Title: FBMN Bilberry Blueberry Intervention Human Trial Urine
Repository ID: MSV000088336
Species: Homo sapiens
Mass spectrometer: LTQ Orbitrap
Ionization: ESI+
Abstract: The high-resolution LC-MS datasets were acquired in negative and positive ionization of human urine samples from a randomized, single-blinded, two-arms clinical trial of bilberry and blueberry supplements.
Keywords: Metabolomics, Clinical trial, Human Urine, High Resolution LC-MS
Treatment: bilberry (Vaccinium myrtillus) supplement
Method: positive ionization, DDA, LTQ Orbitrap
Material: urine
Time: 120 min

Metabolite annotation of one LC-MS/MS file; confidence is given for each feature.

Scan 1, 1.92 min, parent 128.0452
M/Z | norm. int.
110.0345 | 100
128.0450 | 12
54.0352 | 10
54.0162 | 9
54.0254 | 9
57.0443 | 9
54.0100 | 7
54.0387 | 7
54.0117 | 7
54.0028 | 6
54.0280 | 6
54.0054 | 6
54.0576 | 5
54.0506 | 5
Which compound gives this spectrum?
Likely formula C4H5N3O2 ([M+H]+, ion C4H6N3O2+).
Peak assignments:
- 57.0443: C2H5N2+ (C2HNO2 lost)
- 110.0345: C4H4N3O+ (H2O lost)
- 128.0450: precursor

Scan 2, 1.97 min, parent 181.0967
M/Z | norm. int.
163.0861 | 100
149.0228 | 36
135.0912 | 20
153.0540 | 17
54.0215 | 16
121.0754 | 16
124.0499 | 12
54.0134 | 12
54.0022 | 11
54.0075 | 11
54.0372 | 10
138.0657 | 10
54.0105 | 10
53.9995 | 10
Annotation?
Ion formula C9H13N2O2+; adduct and structure open.
Peak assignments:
- 121.0754: C7H9N2+ (C2H4O2 lost)
- 135.0912: C8H11N2+ (CH2O2 lost)
- 163.0861: C9H11N2O+ (H2O lost)

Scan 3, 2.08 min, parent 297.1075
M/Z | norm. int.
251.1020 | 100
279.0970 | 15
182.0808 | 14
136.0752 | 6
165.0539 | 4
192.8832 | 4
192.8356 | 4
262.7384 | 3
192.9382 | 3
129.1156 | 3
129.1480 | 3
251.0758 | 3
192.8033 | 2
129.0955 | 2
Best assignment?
Likely formula C13H16N2O6 ([M+H]+, ion C13H17N2O6+).
Peak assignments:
- 136.0752: C8H10NO+
- 182.0808: C9H12NO3+
- 251.1020: C12H15N2O4+ (CH2O2 lost)
- 279.0970: C13H15N2O5+ (H2O lost)
